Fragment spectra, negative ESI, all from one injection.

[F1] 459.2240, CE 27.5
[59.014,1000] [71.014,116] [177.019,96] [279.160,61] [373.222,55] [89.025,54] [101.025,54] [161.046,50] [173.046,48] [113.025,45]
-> Ion C22H35O10-, likely [M-H]- of C22H36O10; structure open.
Assigned peaks: 279.160 C16H23O4-; 177.019 C9H5O4-; 173.046 C7H9O5-; 161.046 C6H9O5-; 113.025 C5H5O3-; 101.025 C4H5O3-; 89.025 C3H5O3-; 71.014 C3H3O2-; 59.014 C2H3O2-

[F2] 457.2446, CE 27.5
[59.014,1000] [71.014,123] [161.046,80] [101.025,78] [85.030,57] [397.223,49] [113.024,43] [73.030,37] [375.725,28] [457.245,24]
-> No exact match. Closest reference: a known compound, CC1=CC2C(CC1OC1OC(CO)C(O)C(O)C1O)C(C)CC(=O)C2C(C)C ([M+HCOO]- 443.2287), shifted by +14.0157 (+CH2). Likely C22H36O7, observed as [M+HCOO]-. Likely change: one more CH2 (methylated form or homolog).
Assigned peaks: 457.245 C23H37O9- (precursor); 397.223 C21H33O7- (loss of C2H4O2); 161.046 C6H9O5-; 113.024 C5H5O3-; 101.025 C4H5O3-; 85.030 C4H5O2-; 73.030 C3H5O2-; 71.014 C3H3O2-; 59.014 C2H3O2-

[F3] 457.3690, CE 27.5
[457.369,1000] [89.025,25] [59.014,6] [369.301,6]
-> The ion is C30H49O3-. Likely class: Steroids and steroid derivatives.
Assigned peaks: 457.369 C30H49O3- (precursor); 89.025 C3H5O3-; 59.014 C2H3O2-

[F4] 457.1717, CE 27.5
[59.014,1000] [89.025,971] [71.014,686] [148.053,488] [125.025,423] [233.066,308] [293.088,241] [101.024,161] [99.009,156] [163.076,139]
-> Ion C21H29O11-, likely [M-H]- of C21H30O11; structure open. Likely class: Organooxygen compounds.
Assigned peaks: 293.088 C11H17O9-; 233.066 C9H13O7-; 163.076 C10H11O2-; 148.053 C9H8O2-•; 125.025 C6H5O3-; 101.024 C4H5O3-; 99.009 C4H3O3-; 89.025 C3H5O3-; 71.014 C3H3O2-; 59.014 C2H3O2-
Candidates for C21H30O11 [M-H]-, with the chance of each: 46% 2-Methoxy-4-allylphenyl 6-O-apio-furanosyl-glucopyranoside, C=CCc1ccc(OC2OC(COC3OCC(O)(CO)C3O)C(O)C(O)C2O)c(OC)c1; 5% Gein, C=CCc1ccc(OC2OC(COC3OCC(O)C(O)C3O)C(O)C(O)C2O)c(OC)c1; 49% not listed

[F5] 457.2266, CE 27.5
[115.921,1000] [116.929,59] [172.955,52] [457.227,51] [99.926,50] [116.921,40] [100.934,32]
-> No confident match or formula.

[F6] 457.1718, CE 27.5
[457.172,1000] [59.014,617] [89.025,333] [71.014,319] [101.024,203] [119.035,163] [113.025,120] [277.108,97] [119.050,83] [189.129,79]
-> Ion C21H29O11-, likely [M-H]- of C21H30O11; structure open.
Assigned peaks: 457.172 C21H29O11- (precursor); 277.108 C15H17O5-; 189.129 C13H17O-; 119.050 C8H7O-; 119.035 C4H7O4-; 113.025 C5H5O3-; 101.024 C4H5O3-; 89.025 C3H5O3-; 71.014 C3H3O2-; 59.014 C2H3O2-

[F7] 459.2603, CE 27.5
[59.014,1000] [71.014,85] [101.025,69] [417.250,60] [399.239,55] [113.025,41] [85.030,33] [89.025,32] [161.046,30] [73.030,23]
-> Ion C23H39O9-, likely [M-H]- of C23H40O9; structure open.
Assigned peaks: 417.250 C21H37O8- (loss of C2H2O); 399.239 C21H35O7- (loss of C2H4O2); 113.025 C5H5O3-; 101.025 C4H5O3-; 71.014 C3H3O2-; 59.014 C2H3O2-

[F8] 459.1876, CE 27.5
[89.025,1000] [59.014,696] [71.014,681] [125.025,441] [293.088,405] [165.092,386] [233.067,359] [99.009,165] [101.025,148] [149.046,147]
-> The ion is C21H31O11-.
Assigned peaks: 293.088 C11H17O9-; 233.067 C9H13O7-; 165.092 C10H13O2-; 149.046 C5H9O5-; 125.025 C6H5O3-; 101.025 C4H5O3-; 99.009 C4H3O3-; 89.025 C3H5O3-; 71.014 C3H3O2-; 59.014 C2H3O2-

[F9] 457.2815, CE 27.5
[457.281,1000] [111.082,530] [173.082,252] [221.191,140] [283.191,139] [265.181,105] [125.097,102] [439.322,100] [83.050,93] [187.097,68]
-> C24H41O8- fits the precursor and fragments; [M-H]- of C24H42O8. Structure not assigned.
Assigned peaks: 457.281 C24H41O8- (precursor); 283.191 C16H27O4-; 265.181 C16H25O3-; 221.191 C15H25O-; 187.097 C9H15O4-; 173.082 C8H13O4-; 125.097 C8H13O-; 111.082 C7H11O-; 83.050 C5H7O-

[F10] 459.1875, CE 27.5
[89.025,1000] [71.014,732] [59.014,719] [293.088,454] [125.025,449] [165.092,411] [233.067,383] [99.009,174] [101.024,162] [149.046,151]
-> The ion is C21H31O11-.
Assigned peaks: 293.088 C11H17O9-; 233.067 C9H13O7-; 165.092 C10H13O2-; 149.046 C5H9O5-; 125.025 C6H5O3-; 101.024 C4H5O3-; 99.009 C4H3O3-; 89.025 C3H5O3-; 71.014 C3H3O2-; 59.014 C2H3O2-

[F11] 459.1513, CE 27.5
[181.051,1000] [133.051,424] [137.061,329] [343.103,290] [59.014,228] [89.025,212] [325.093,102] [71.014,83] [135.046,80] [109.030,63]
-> Ion C20H27O12-, likely [M-H]- of C20H28O12; structure open.
Assigned peaks: 343.103 C15H19O9-; 325.093 C15H17O8-; 181.051 C9H9O4-; 137.061 C8H9O2-; 135.046 C8H7O2-; 133.051 C5H9O4-; 109.030 C6H5O2-; 89.025 C3H5O3-; 71.014 C3H3O2-; 59.014 C2H3O2-

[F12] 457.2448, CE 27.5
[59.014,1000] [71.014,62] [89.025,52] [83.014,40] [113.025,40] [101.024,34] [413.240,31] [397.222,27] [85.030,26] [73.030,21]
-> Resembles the [M+HCOO]- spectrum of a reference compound (CC1=CC2C(CC1OC1OC(CO)C(O)C(O)C1O)C(C)CC(=O)C2C(C)C, m/z 443.2287); the precursor differs by +CH2. So [M+HCOO]- of C22H36O7. Probably one more CH2 (methylated form or homolog); the site is not known.
Assigned peaks: 113.025 C5H5O3-; 101.024 C4H5O3-; 89.025 C3H5O3-; 85.030 C4H5O2-; 73.030 C3H5O2-; 71.014 C3H3O2-; 59.014 C2H3O2-

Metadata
Organism listed for the study: Ilex latifolia
Acquired on: Q Exactive
Study: Reference metabolome of Ilex latifolia, several tissues, redundant spectra removed
